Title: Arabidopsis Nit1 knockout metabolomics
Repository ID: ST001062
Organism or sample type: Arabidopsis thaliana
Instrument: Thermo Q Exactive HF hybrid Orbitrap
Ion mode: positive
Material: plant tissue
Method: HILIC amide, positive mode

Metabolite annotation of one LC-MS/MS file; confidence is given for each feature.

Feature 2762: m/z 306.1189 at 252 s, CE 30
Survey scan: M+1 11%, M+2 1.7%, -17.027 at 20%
81.034|10.4 = C5H5O+, 109.029|27.6 = C6H5O2+, 127.039|100.0 = C6H7O3+
Interpretation: Composition C12H20NO8+; not identified further. Class: Organooxygen compounds.

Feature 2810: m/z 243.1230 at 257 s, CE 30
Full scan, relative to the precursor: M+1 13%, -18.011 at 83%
55.018|4.6 = C3H3O+, 67.054|4.3 = C5H7+, 79.055|8.6 = C6H7+, 91.054|7.7 = C7H7+, 95.049|4.1 = C6H7O+, 97.065|11.4 = C6H9O+, 101.060|4.7 = C5H9O2+, 105.070|6.5 = C8H9+, 111.044|7.0 = C6H7O2+, 117.070|10.6 = C9H9+, 119.086|32.5 = C9H11+, 123.044|4.7 = C7H7O2+, 125.060|4.8 = C7H9O2+, 133.101|10.7 = C10H13+, 143.086|10.1 = C11H11+, 147.081|53.8 = C10H11O+ loss of C2H8O4, 161.096|100.0 = C11H13O+ loss of CH6O4, 165.091|11.0 = C10H13O2+ loss of C2H6O3, 179.107|51.3 = C11H15O2+ loss of CH2O2 + H2O, 189.091|39.1 = C12H13O2+ loss of 3 H2O, 207.102|23.5 = C12H15O3+ loss of 2 H2O, 213.784|7.2, 225.112|16.4 = C12H17O4+ loss of H2O, 243.124|4.0 = precursor
Interpretation: Ion C12H19O5+, likely [M+H]+ of C12H18O5; structure open.

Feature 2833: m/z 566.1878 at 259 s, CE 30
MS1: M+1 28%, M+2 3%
119.049|9.3 = C8H7O+, 133.029|5.2 = C8H5O2+, 137.060|14.8 = C8H9O2+, 145.029|11.0 = C9H5O2+, 147.044|9.0 = C9H7O2+, 149.060|8.6 = C9H9O2+, 151.076|8.6 = C9H11O2+, 161.060|11.0 = C10H9O2+, 162.068|13.8 = C10H10O2+•, 175.039|24.1 = C10H7O3+, 177.055|97.6 = C10H9O3+, 179.071|16.2 = C10H11O3+, 201.055|100.0 = C12H9O3+, 213.056|4.8 = C13H9O3+, 231.066|5.3 = C13H11O4+, 265.087|4.5 = C17H13O3+, 293.079|6.3, 305.082|9.5, 307.097|6.4 = C19H15O4+, 325.107|75.8 = C19H17O5+, 337.107|25.6 = C20H17O5+, 351.070|4.1, 355.118|75.7 = C20H19O6+
Interpretation: Composition C26H32NO13+; not identified further.

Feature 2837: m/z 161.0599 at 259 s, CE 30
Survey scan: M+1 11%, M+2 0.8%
79.054|6.1 = C6H7+ loss of C4H2O2, 103.054|8.4 = C8H7+ loss of C2H2O2, 105.070|100.0 = C8H9+ loss of C2O2, 115.054|18.0 = C9H7+ loss of CH2O2, 118.041|5.6, 133.065|84.6 = C9H9O+ loss of CO, 143.061|9.5, 161.060|33.2 = precursor
Interpretation: Composition C10H9O2+; not identified further.

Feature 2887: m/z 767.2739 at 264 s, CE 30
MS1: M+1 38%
232.071|5.7, 233.079|5.9 = C11H14NaO4+, 395.132|100.0 = C17H24NaO9+
Interpretation: Composition C34H48NaO18+; not identified further. Class: Organooxygen compounds.

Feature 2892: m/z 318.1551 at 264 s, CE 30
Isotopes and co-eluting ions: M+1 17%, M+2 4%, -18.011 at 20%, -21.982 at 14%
60.045|33.4, 69.034|5.8 = C4H5O+, 85.029|100.0 = C4H5O2+, 91.039|8.1 = C3H7O3+, 97.029|20.3 = C5H5O2+, 109.029|6.9 = C6H5O2+, 121.065|92.2 = C8H9O+, 127.039|30.7 = C6H7O3+, 139.039|8.9 = C7H7O3+, 145.050|57.3 = C6H9O4+, 163.060|8.9 = C6H11O5+, 180.088|6.6 = C6H14NO5+, 187.075|22.1 = C12H11O2+, 205.086|17.4 = C12H13O3+, 215.862|6.5, 229.086|6.9 = C14H13O3+ loss of H11NO4, 247.098|7.5, 282.280|8.2, 300.291|9.4
Interpretation: Composition C14H24NO7+; not identified further. Class: Organooxygen compounds.

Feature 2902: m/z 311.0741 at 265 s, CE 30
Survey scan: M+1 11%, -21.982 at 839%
137.059|1.8 = C8H9O2+, 149.021|29.3 = C6H6NaO3+, 185.042|7.7 = C6H10NaO5+, 209.118|1.8, 237.112|1.7, 251.108|2.7, 279.103|1.8, 311.074|100.0 = precursor
Interpretation: Ion C12H16NaO8+, likely [M+Na]+ of C12H16O8; structure open.
Candidates for C12H16O8 [M+Na]+, with the chance of each: Cc1occc(=O)c1OC1OC(CO)C(O)C(O)C1O, p=19%; Glucosylisomaltol, CC(=O)c1occc1OC1OC(CO)C(O)C(O)C1O, p=5%; none of these, p=76%

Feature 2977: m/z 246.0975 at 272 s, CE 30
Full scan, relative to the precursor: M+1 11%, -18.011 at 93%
97.029|27.4 = C5H5O2+, 102.055|34.4 = C4H8NO2+, 114.055|10.5 = C5H8NO2+, 122.060|4.8 = C7H8NO+, 127.039|6.2 = C6H7O3+, 143.058|5.5, 152.071|6.6 = C8H10NO2+ loss of C2H6O4, 180.066|100.0 = C9H10NO3+ loss of CH6O3, 200.091|7.9 = C9H14NO4+ loss of CH2O2, 210.076|9.6 = C10H12NO4+ loss of 2 H2O, 228.087|55.7 = C10H14NO5+ loss of H2O, 246.099|10.6 = precursor
Interpretation: Composition C10H16NO6+; not identified further.

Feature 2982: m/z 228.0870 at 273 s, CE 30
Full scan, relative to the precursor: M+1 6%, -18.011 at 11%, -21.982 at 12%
81.033|5.4 = C5H5O+, 85.028|4.8 = C4H5O2+, 97.029|71.0 = C5H5O2+, 100.039|4.4 = C4H6NO2+, 102.055|10.8 = C4H8NO2+, 112.039|10.0 = C5H6NO2+, 122.060|7.5 = C7H8NO+, 127.039|8.6 = C6H7O3+, 128.034|39.7 = C5H6NO3+, 141.000|4.2, 143.058|17.4, 146.045|17.6 = C5H8NO4+ loss of C5H6O, 152.071|11.5 = C8H10NO2+ loss of C2H4O3, 180.066|100.0 = C9H10NO3+ loss of CH4O2, 210.076|9.8 = C10H12NO4+ loss of H2O, 228.087|55.0 = precursor
Interpretation: Composition C10H14NO5+; not identified further. Co-elutes with 2977, which gives this ion as a fragment: possibly formed in the source.

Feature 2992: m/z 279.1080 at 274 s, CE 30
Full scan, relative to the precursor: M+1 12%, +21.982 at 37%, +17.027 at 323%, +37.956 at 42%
71.049|60.1 = C4H7O+, 85.029|4.3 = C4H5O2+, 99.044|87.9 = C5H7O2+, 117.055|100.0 = C5H9O3+
Interpretation: Ion C11H19O8+, likely [M+H]+ of C11H18O8; structure open.
Candidates for C11H18O8 [M+H]+, with the chance of each: CC(=O)CCC(=O)OC1OC(CO)C(O)C(O)C1O (in silico), p=9%; Tuliposide A, C=C(CCO)C(=O)OC1OC(CO)C(O)C(O)C1O, p=7%; none of these, p=84%

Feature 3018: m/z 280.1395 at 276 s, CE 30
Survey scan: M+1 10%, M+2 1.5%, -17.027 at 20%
55.055|11.1 = C4H7+, 69.034|6.1 = C4H5O+, 71.049|11.9 = C4H7O+, 72.053|6.3, 83.049|11.1 = C5H7O+, 85.029|100.0 = C4H5O2+, 91.039|10.4 = C3H7O3+, 97.029|17.2 = C5H5O2+, 99.044|21.7 = C5H7O2+, 100.048|13.4, 101.060|68.2 = C5H9O2+, 109.028|5.3 = C6H5O2+, 117.055|18.8 = C5H9O3+, 118.058|16.7, 127.039|35.7 = C6H7O3+, 145.050|78.6 = C6H9O4+, 163.060|22.6 = C6H11O5+, 191.034|6.0
Interpretation: Ion C11H22NO7+, likely [M+NH4]+ of C11H18O7; structure open.

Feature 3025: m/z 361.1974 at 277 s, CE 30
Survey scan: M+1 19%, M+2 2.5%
83.086|9.7 = C6H11+, 99.055|17.7 = C4H7N2O+, 100.039|25.1 = C4H6NO2+, 100.112|66.6 = C6H14N+, 199.144|100.0 = C10H19N2O2+
Interpretation: Ion C16H29N2O7+, likely [M+H]+ of C16H28N2O7; structure open.
